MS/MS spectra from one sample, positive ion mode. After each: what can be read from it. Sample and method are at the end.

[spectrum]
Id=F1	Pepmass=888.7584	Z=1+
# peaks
339.285|135,
340.293|117,
426.403|148,
427.407|136,
601.520|146 C39H69O4+,
689.647|238 C45H85O4+ (C10H17NO3 lost),
690.656|121,
691.651|587,
830.682|262 C51H92NO7+ (C4H10 lost),
853.728|1000 C55H97O6+ (H2O + NH3 lost)
-> Ion formula C55H102NO7+; adduct and structure open. Eluted at 540 s.

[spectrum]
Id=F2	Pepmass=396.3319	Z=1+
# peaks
85.028|95 C4H5O2+,
89.060|149 C4H9O2+,
133.089|155,
177.110|44,
185.193|89,
229.218|58,
239.150|253 C10H23O6+ (C10H23N lost),
337.213|50,
378.275|74,
379.303|1000 C20H43O6+ (NH3 lost)
-> Likely formula C20H42O6 ([M+NH4]+, ion C20H46NO6+). Eluted at 73 s.
Possible structures for C20H42O6 [M+NH4]+ (probability): 2-[2-[2-[2-(2-decoxyethoxy)ethoxy]ethoxy]ethoxy]ethanol, CCCCCCCCCCOCCOCCOCCOCCOCCO (0.35); CC(C)CCCCCCCOCCOCCOCCOCCOCCO (0.11); CCCCCCC(C)CCOCCOCCOCCOCCOCCO (0.05); CCCCC(C)CCCCOCCOCCOCCOCCOCCO (0.05); CCCCCCCC(C)COCCOCCOCCOCCOCCO (0.05); other (0.39)

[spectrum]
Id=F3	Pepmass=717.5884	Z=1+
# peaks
184.073|361 C5H15NO4P+,
576.504|15,
699.579|104 C40H80N2O5P+ (H2O lost),
717.589|1000 C40H82N2O6P+ precursor
-> Likely formula C40H81N2O6P ([M+H]+, ion C40H82N2O6P+). Eluted at 353 s.

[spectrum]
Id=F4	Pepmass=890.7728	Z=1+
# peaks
573.486|223 C37H65O4+,
575.500|173 C37H67O4+,
577.517|97 C37H69O4+,
591.493|158,
599.500|85,
601.516|302 C39H69O4+,
603.533|122 C39H71O4+,
855.741|615 C55H99O6+ (H2O + NH3 lost),
873.749|107 C55H101O7+ (NH3 lost),
890.777|1000 C55H104NO7+ precursor
-> Tentative composition C55H104NO7+. Eluted at 559 s.

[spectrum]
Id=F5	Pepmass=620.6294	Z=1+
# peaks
266.284|168 C18H36N+,
284.291|25,
354.362|20,
354.378|53,
525.219|27,
602.622|299 C41H80NO+ (H2O lost),
620.632|1000 C41H82NO2+ precursor
-> Ion formula C41H82NO2+; adduct and structure open. Likely class: Sphingolipids. Eluted at 531 s.
Possible structures for C41H81NO2 [M+H]+ (probability): CCCCCCCCCCCCCC=CC(O)C(C)NC(=O)CCCCCCCCCCCCCCCCCCCCCC (in silico) (0.21); other (0.79)

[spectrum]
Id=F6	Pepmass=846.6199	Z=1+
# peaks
184.073|96 C5H15NO4P+,
661.612|675 C43H81O4+ (C3H8NO6P lost),
788.615|1000 C44H87NO8P+ (C2H2O2 lost)
-> Likely formula C46H88NO10P ([M+H]+, ion C46H89NO10P+). Eluted at 455 s.

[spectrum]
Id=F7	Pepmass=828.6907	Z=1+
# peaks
264.268|141 C18H34N+,
618.618|113 C41H80NO2+,
630.617|410 C42H80NO2+ (C6H14O7 lost),
632.634|80 C42H82NO2+ (C6H12O7 lost),
648.628|610 C42H82NO3+ (C6H12O6 lost),
666.639|94 C42H84NO4+ (C6H10O5 lost),
810.679|1000 C48H92NO8+ (H2O lost),
828.691|306 C48H94NO9+ precursor
-> Ion formula C48H94NO9+; adduct and structure open. Eluted at 496 s.

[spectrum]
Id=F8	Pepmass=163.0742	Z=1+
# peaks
77.039|537 C6H5+ (C4H6O2 lost),
91.054|71 C7H7+ (C3H4O2 lost),
102.087|46,
103.094|82,
105.034|868 C7H5O+ (C3H6O lost),
109.103|64,
115.053|111 C9H7+ (CH4O2 lost),
121.066|105,
145.016|37,
163.075|1000 C10H11O2+ precursor
-> Ion formula C10H11O2+; adduct and structure open. Possibly formed in the source. Eluted at 33 s.

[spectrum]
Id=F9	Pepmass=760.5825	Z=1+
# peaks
184.073|170 C5H15NO4P+,
575.502|161 C37H67O4+ (C5H16NO4P lost),
760.585|1000 C42H83NO8P+ precursor
-> Lipid PC 34:1 (C42H82NO8P, [M+H]+); chains and positions are not fixed. Eluted at 338 s.

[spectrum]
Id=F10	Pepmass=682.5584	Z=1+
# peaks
119.086|109,
120.089|26,
252.269|16 C17H34N+,
264.269|220 C18H34N+,
282.282|25,
502.495|69 C34H64NO+ (C6H12O6 lost),
504.512|28 C34H66NO+ (C6H10O6 lost),
520.505|33 C34H66NO2+ (C6H10O5 lost),
562.376|14,
682.560|1000 C40H76NO7+ precursor
-> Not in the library, but it fragments like HexCer 36:2;O2 offset by -44.0262 = -C2H4O. (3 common, 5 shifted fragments) Likely C40H75NO7, observed as [M+H]+. The scaffold is a hypothesis. Eluted at 368 s.

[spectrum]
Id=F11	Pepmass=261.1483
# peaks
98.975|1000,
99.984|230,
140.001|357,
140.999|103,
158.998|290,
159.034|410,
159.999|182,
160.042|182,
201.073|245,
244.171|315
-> No annotation. Eluted at 205 s.

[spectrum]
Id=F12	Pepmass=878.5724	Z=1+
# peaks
601.518|1000 C39H69O4+,
791.459|98,
861.547|194 C45H82O13P+ (NH3 lost),
878.569|311 C45H85NO13P+ precursor
-> Likely formula C45H81O13P ([M+NH4]+, ion C45H85NO13P+). Eluted at 326 s.

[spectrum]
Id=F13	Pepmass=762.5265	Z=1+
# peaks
577.518|1000 C37H69O4+ (C3H8NO6P lost),
621.489|120,
762.529|603 C40H77NO10P+ precursor
-> Likely formula C40H76NO10P ([M+H]+, ion C40H77NO10P+). Eluted at 350 s.

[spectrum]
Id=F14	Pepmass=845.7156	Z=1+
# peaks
184.073|61,
264.268|54 C18H34N+,
630.617|218,
648.629|308 C42H82NO3+ (C6H15NO6 lost),
666.640|44 C42H84NO4+ (C6H13NO5 lost),
810.682|1000 C48H92NO8+ (H2O + NH3 lost),
828.691|667 C48H94NO9+ (NH3 lost)
-> Likely formula C48H93NO9 ([M+NH4]+, ion C48H97N2O9+). Eluted at 497 s.

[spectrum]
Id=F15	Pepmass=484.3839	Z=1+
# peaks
88.113|257,
89.060|44 C4H9O2+,
133.085|52 C6H13O3+,
177.114|33,
221.138|22 C10H21O5+,
229.215|33 C14H29O2+,
273.246|35,
327.204|106,
467.359|378 C24H51O8+ (NH3 lost),
484.385|1000 C24H54NO8+ precursor
-> Ion formula C24H54NO8+; adduct and structure open. Likely class: Organooxygen compounds. Eluted at 70 s.

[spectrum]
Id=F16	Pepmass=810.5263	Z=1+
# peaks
184.073|15,
207.997|116,
339.289|8 C21H39O3+,
603.533|79 C39H71O4+,
625.517|150,
723.490|42,
807.942|9,
810.525|1000 C44H77NO10P+ precursor
-> PS 38:5, C44H76NO10P, [M+H]+; phosphatidylserine by its class-specific fragments. Eluted at 364 s.

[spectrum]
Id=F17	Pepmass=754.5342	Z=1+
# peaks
327.292|75,
574.554|41 C38H72NO2+ (C4H5O6P lost),
613.518|1000 C40H69O4+ (C2H8NO4P lost),
754.540|961 C42H77NO8P+ precursor
-> PE 37:4, C42H76NO8P, [M+H]+; phosphatidylethanolamine by its class-specific fragments. Eluted at 406 s.

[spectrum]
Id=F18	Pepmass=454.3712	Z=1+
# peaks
89.063|99,
133.086|70 C6H13O3+,
177.112|60 C8H17O4+,
243.232|20 C15H31O2+,
283.175|297 C12H27O7+ (C11H25N lost),
313.275|193,
339.289|36 C21H39O3+ (C2H13NO4 lost),
413.261|68,
437.348|395 C23H49O7+ (NH3 lost),
454.372|1000 C23H52NO7+ precursor
-> Likely formula C23H48O7 ([M+NH4]+, ion C23H52NO7+). Likely class: Organooxygen compounds. Eluted at 86 s.
Possible structures for C23H48O7 [M+NH4]+ (probability): CCCCCCCCCCCOCCOCCOCCOCCOCCOCCO (0.39); CCCCCCCCCC(C)OCCOCCOCCOCCOCCOCCO (in silico) (0.03); other (0.58)

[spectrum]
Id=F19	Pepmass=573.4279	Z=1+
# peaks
149.073|78 C5H13N2OS+,
366.336|153 C23H44NO2+,
443.364|1000,
555.415|300 C31H59N2O4S+ (H2O lost),
573.436|367 C31H61N2O5S+ precursor
-> Likely formula C31H60N2O5S ([M+H]+, ion C31H61N2O5S+). Eluted at 303 s.
Possible structures for C31H60N2O5S [M+H]+ (probability): CCCCCCCCCCCCCCCCCCCC(=O)SCCNC(=O)CCNC(=O)C(O)C(C)(C)CO (in silico) (0.21); other (0.79)

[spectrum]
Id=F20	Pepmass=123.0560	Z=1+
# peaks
51.025|14,
53.041|46,
78.034|122 C5H4N+ (CH3NO lost),
80.050|329 C5H6N+ (HNCO lost),
96.043|18 C5H6NO+ (HCN lost),
104.990|34,
106.027|16,
123.054|1000 C6H7N2O+ precursor
-> Neutral formula C6H6N2O ([M+H]+); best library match Nicotinamide, SMILES NC(=O)c1cccnc1. Eluted at 23 s.

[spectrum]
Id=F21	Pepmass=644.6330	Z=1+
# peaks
252.271|26,
264.270|204 C18H34N+,
278.282|63,
282.283|58,
459.266|65,
626.616|66,
626.672|20,
627.505|10,
627.549|23,
644.630|1000 C43H82NO2+ precursor
-> Precursor ion composition C43H82NO2+; no structure assigned. Eluted at 491 s.

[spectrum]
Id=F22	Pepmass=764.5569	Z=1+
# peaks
184.072|383 C5H15NO4P+,
185.076|172,
186.078|182,
361.273|87 C23H37O3+,
376.263|103,
378.278|362,
387.288|958 C25H39O3+,
389.306|225 C25H41O3+,
404.290|62 C21H43NO4P+,
623.533|1000
-> Ion formula C44H79NO7P+; adduct and structure open. Likely class: Glycerophospholipids. Eluted at 424 s.

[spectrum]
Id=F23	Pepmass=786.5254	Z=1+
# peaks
601.517|1000 C39H69O4+ (C3H8NO6P lost),
645.484|105 C36H70O7P+ (C6H7NO3 lost),
786.526|766 C42H77NO10P+ precursor
-> phosphatidylserine; PS 36:3; C42H76NO10P; [M+H]+. Eluted at 336 s.

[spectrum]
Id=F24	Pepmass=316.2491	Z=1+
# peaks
85.030|164,
256.969|41,
257.173|78 C14H25O4+ (C3H9N lost),
263.202|42 C17H27O2+ (2 H2O + NH3 lost),
281.211|50 C17H29O3+ (H2O + NH3 lost),
281.243|31,
298.236|29 C17H32NO3+ (H2O lost),
299.179|36,
299.216|52,
316.248|1000 C17H34NO4+ precursor
-> [M+H]+ of CAR 10:0, C17H33NO4 (rule-based lipid annotation). Eluted at 33 s.

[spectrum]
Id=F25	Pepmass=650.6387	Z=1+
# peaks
264.268|343 C18H34N+,
282.279|57 C18H36NO+,
614.620|93 C42H80NO+ (2 H2O lost),
632.632|1000 C42H82NO2+ (H2O lost),
650.641|445 C42H84NO3+ precursor
-> Likely formula C42H83NO3 ([M+H]+, ion C42H84NO3+). Eluted at 499 s.

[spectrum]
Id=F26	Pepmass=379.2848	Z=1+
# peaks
131.085|22 C10H11+,
133.103|21,
185.132|24 C14H17+ (C9H22O4 lost),
203.180|48 C15H23+ (C8H16O4 lost),
245.226|30 C18H29+ (C5H10O4 lost),
259.236|36,
269.226|104 C20H29+ (C3H10O4 lost),
287.237|212 C20H31O+ (C3H8O3 lost),
361.273|59 C23H37O3+ (H2O lost),
379.284|1000 C23H39O4+ precursor
-> Ion formula C23H39O4+; adduct and structure open. Eluted at 134 s.

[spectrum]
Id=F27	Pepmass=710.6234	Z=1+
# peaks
409.330|23 C25H45O4+,
411.347|288 C25H47O4+,
437.362|433 C27H49O4+,
439.380|20 C27H51O4+,
549.487|30 C35H65O4+ (C8H19NO2 lost),
577.518|461 C37H69O4+ (C6H15NO2 lost),
605.552|19,
710.629|1000 C43H84NO6+ precursor
-> Level 3: C43H80O6 | [M+NH4]+ | TG 40:1 or isomer. Eluted at 553 s.

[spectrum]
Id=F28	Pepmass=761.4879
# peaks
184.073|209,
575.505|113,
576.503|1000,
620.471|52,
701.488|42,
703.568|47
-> Unassigned. Eluted at 320 s.

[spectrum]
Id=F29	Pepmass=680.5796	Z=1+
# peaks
263.238|29 C18H31O+,
381.302|28 C23H41O4+,
383.315|303 C23H43O4+,
407.316|429 C25H43O4+,
409.330|30 C25H45O4+,
495.268|24,
575.505|436 C37H67O4+ (C4H11NO2 lost),
607.391|34,
663.454|148,
680.583|1000 C41H78NO6+ precursor
-> Tentative composition C41H78NO6+. Eluted at 513 s.

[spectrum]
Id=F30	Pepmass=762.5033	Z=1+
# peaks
184.071|61 C9H12O4+•,
335.258|27 C21H35O3+,
577.511|36,
621.487|563 C41H65O4+ (C2H8NO4P lost),
704.522|193,
762.509|1000 C43H73NO8P+ precursor
-> Ion formula C43H73NO8P+; adduct and structure open. Eluted at 341 s.

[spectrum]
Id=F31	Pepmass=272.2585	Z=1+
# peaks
87.045|103 C4H7O2+ (C12H27N lost),
212.236|559 C14H30N+ (C2H4O2 lost),
230.246|36,
237.221|34 C16H29O+ (H2O + NH3 lost),
254.249|54 C16H32NO+ (H2O lost),
255.151|27,
255.228|83,
272.257|1000 C16H34NO2+ precursor
-> Likely formula C16H33NO2 ([M+H]+, ion C16H34NO2+). Eluted at 78 s.
Possible structures for C16H33NO2 [M+H]+ (probability): CCCCCCCCCCCCNCCOC(C)=O (in silico) (0.13); other (0.87)

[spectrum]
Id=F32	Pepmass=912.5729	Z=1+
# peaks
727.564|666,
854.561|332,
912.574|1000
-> Ion formula C52H83NO10P+; adduct and structure open. Eluted at 352 s.

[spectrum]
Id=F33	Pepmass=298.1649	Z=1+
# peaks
107.086|176 C8H11+ (C7H13NO5 lost),
111.044|59 C6H7O2+ (C9H17NO3 lost),
119.085|75 C9H11+ (C6H13NO5 lost),
133.066|146 C9H9O+ (C6H15NO4 lost),
135.080|710 C9H11O+ (C6H13NO4 lost),
147.064|132,
149.021|59,
263.128|142 C15H19O4+ (H2O + NH3 lost),
281.136|1000 C15H21O5+ (NH3 lost),
298.166|263 C15H24NO5+ precursor
-> Likely formula C15H20O5 ([M+NH4]+, ion C15H24NO5+). Eluted at 30 s.

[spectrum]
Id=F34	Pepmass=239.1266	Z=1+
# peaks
59.052|108,
77.040|77,
105.034|421 C7H5O+ (C6H14O3 lost),
117.091|47 C6H13O2+ (C7H6O2 lost),
163.075|1000 C10H11O2+ (C3H8O2 lost),
239.129|279 C13H19O4+ precursor
-> Likely formula C13H18O4 ([M+H]+, ion C13H19O4+). Eluted at 33 s.
Possible structures for C13H18O4 [M+H]+ (probability): 1-(2-hydroxypropoxy)propan-2-yl benzoate, CC(O)COCC(C)OC(=O)c1ccccc1 (0.30); 3-(3-hydroxypropoxy)propyl benzoate, O=C(OCCCOCCCO)c1ccccc1 (0.12); 2-(2-hydroxypropoxy)propyl benzoate, CC(O)COC(C)COC(=O)c1ccccc1 (0.06); 1-(1-hydroxypropan-2-yloxy)propan-2-yl benzoate, CC(CO)OCC(C)OC(=O)c1ccccc1 (0.06); 2-(1-hydroxypropan-2-yloxy)propyl benzoate, CC(CO)OC(C)COC(=O)c1ccccc1 (0.03); other (0.43)

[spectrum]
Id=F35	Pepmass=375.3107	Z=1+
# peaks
256.967|60,
340.280|40,
357.301|1000 C21H41O4+ (H2O lost),
375.308|326 C21H43O5+ precursor
-> Likely formula C21H42O5 ([M+H]+, ion C21H43O5+). Eluted at 152 s.
Possible structures for C21H42O5 [M+H]+ (probability): [3-hydroxy-2,2-bis(hydroxymethyl)propyl] hexadecanoate, CCCCCCCCCCCCCCCC(=O)OCC(CO)(CO)CO (0.20); other (0.80)

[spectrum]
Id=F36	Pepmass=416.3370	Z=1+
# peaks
85.029|44 C4H5O2+,
119.085|143 C9H11+,
120.089|78,
135.083|13,
136.085|12,
145.051|16 C6H9O4+,
339.245|11,
399.203|45,
399.248|29,
416.336|1000 C23H46NO5+ precursor
-> Ion formula C23H46NO5+; adduct and structure open. Eluted at 69 s.

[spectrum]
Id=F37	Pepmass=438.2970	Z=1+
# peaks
89.060|33,
133.085|60,
177.112|20,
239.149|279,
266.284|368 C18H36N+ (C3H9O6P lost),
284.295|193 C18H38NO+ (C3H7O5P lost),
364.260|46 C18H39NO4P+ (C3H6O2 lost),
420.286|189 C21H43NO5P+ (H2O lost),
421.350|143,
438.298|1000 C21H45NO6P+ precursor
-> Tentative composition C21H45NO6P+. Eluted at 122 s.

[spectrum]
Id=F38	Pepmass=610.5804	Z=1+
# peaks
252.270|54 C17H34N+,
264.267|334 C18H34N+,
562.559|75 C37H72NO2+ (CH4O2 lost),
574.554|230,
592.566|1000 C38H74NO3+ (H2O lost),
610.580|262 C38H76NO4+ precursor
-> Tentative: Cer 38:1;O3 (C38H75NO4, [M+H]+). Eluted at 433 s.

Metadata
Organism or sample type: Mus musculus
Run details: material: sciatic nerve; treatment: high-fat diet plus streptozotocin; time: 16 weeks of age; strain: C57BL/6
Project: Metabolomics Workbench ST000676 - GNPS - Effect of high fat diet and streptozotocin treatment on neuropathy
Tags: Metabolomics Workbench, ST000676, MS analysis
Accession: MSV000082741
